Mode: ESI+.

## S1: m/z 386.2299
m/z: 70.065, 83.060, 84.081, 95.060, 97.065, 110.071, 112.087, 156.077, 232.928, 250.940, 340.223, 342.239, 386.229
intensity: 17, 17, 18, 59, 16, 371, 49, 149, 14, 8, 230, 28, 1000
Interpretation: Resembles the [M+H]+ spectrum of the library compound (CCCCCC(C)NC(Cc1cnc[nH]1)C(=O)O, m/z 254.1863); the precursor differs by +C5H8O4. Formula C18H31N3O6, [M+H]+. Retention time: 96 s.
Peak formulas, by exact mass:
- 83.060 = C4H7N2+
- 95.060 = C5H7N2+
- 110.071 = C5H8N3+
- 112.087 = C5H10N3+
- 156.077 = C6H10N3O2+
- 340.223 = C17H30N3O4+ (loss of CH2O2)
- 342.239 = C17H32N3O4+ (loss of CO2)
- 386.229 = C18H32N3O6+ precursor

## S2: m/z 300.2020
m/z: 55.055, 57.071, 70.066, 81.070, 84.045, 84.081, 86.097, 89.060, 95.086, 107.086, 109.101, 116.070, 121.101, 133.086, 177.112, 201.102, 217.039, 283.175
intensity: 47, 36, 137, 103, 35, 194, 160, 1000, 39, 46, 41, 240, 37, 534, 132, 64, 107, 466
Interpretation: The ion is C12H30NO7+. Estimated probability 1.00. Retention time: 105 s.
Peak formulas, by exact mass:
- 55.055 = C4H7+
- 81.070 = C6H9+
- 89.060 = C4H9O2+
- 107.086 = C8H11+
- 109.101 = C8H13+
- 133.086 = C6H13O3+
- 283.175 = C12H27O7+ (loss of NH3)

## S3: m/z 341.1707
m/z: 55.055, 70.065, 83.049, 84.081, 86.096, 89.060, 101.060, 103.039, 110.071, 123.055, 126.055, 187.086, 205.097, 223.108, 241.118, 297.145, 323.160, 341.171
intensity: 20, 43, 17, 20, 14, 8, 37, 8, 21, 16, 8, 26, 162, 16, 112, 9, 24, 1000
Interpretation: Ion C16H25N2O6+, likely [M+H]+ of C16H24N2O6; structure open. Estimated probability 0.76. Retention time: 111 s.
Peak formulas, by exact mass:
- 55.055 = C4H7+
- 70.065 = C4H8N+
- 83.049 = C5H7O+
- 84.081 = C5H10N+
- 86.096 = C5H12N+
- 89.060 = C4H9O2+
- 101.060 = C5H9O2+
- 103.039 = C4H7O3+
- 123.055 = C6H7N2O+
- 126.055 = C6H8NO2+
- 187.086 = C11H11N2O+
- 205.097 = C11H13N2O2+
- 223.108 = C11H15N2O3+
- 241.118 = C11H17N2O4+
- 297.145 = C14H21N2O5+ (loss of C2H4O)
- 323.160 = C16H23N2O5+ (loss of H2O)
- 341.171 = C16H25N2O6+ precursor

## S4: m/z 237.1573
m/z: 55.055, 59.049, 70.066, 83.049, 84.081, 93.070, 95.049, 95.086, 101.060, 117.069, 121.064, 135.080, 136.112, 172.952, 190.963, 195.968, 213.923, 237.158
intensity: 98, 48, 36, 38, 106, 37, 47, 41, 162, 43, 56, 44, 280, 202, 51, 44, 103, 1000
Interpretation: Ion C11H22N2NaO2+, likely [M+Na]+ of C11H22N2O2; structure open. This ion alone may not settle the call. Estimated probability 0.92. Retention time: 113 s.
Peak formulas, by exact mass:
- 55.055 = C4H7+
- 59.049 = C3H7O+
- 70.066 = C4H8N+
- 83.049 = C5H7O+
- 84.081 = C5H10N+
- 93.070 = C7H9+
- 95.049 = C6H7O+
- 95.086 = C7H11+
- 101.060 = C5H9O2+
- 117.069 = C9H9+
- 121.064 = C8H9O+
- 135.080 = C9H11O+
- 136.112 = C9H14N+
- 237.158 = C11H22N2NaO2+ precursor

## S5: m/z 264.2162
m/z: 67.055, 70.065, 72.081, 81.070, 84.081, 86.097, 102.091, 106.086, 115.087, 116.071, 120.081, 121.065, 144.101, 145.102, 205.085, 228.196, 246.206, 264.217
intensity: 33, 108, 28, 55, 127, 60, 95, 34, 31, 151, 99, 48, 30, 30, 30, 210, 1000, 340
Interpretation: The ion is C13H30NO4+. Estimated probability 1.00. Retention time: 115 s.
Peak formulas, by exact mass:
- 70.065 = C4H8N+
- 81.070 = C6H9+
- 84.081 = C5H10N+
- 86.097 = C5H12N+
- 102.091 = C5H12NO+
- 116.071 = C5H10NO2+
- 120.081 = C8H10N+
- 121.065 = C8H9O+
- 228.196 = C13H26NO2+ (loss of 2 H2O)
- 246.206 = C13H28NO3+ (loss of H2O)
- 264.217 = C13H30NO4+ precursor

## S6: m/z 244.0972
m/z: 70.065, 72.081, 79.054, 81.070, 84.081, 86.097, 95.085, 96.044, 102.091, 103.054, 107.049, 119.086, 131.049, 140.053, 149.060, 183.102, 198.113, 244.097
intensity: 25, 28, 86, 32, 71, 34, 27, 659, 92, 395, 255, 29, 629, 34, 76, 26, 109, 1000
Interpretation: The ion is C14H14NO3+. Estimated probability 0.94. Retention time: 115 s.
Chance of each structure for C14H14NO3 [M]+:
- 30% 2-(3-hydroxypyridin-1-ium-1-yl)-3-phenylpropanoate, O=C(O)C(Cc1ccccc1)[n+]1cccc(O)c1
- 70% other
Peak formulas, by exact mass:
- 79.054 = C6H7+
- 81.070 = C6H9+
- 96.044 = C5H6NO+
- 103.054 = C8H7+
- 107.049 = C7H7O+
- 119.086 = C9H11+
- 131.049 = C9H7O+
- 149.060 = C9H9O2+ (loss of C5H5NO)
- 244.097 = C14H14NO3+ precursor

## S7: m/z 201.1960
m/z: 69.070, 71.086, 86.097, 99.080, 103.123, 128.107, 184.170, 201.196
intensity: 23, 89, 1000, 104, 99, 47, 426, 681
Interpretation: Level 2: C11H24N2O | [M+H]+ | CCCCCC(=O)NCCCCCN. Retention time: 117 s.
Peak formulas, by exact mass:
- 69.070 = C5H9+
- 71.086 = C5H11+ (*CCCCC)
- 86.097 = C5H12N+ (*CCCCCN)
- 99.080 = C6H11O+ (*C(=O)CCCCC)
- 103.123 = C5H15N2+ (*NCCCCCN)
- 128.107 = C7H14NO+ (*CNC(=O)CCCCC)
- 184.170 = C11H22NO+ (loss of NH3)
- 201.196 = C11H25N2O+ precursor

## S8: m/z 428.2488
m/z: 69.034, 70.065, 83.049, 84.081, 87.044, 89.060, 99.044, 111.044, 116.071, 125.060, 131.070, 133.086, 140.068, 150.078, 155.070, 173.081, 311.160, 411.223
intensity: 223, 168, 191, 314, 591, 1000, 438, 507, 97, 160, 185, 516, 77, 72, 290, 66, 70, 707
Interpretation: The ion is C18H38NO10+. Estimated probability 0.94. Retention time: 118 s.
Peak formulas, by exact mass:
- 69.034 = C4H5O+
- 83.049 = C5H7O+
- 87.044 = C4H7O2+
- 89.060 = C4H9O2+
- 99.044 = C5H7O2+
- 111.044 = C6H7O2+
- 125.060 = C7H9O2+
- 131.070 = C6H11O3+
- 133.086 = C6H13O3+
- 155.070 = C8H11O3+
- 173.081 = C8H13O4+
- 411.223 = C18H35O10+ (loss of NH3)

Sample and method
Instrument: Q Exactive
Sample: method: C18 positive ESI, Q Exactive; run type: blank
Data set: Amerindians UrbanizationGradient
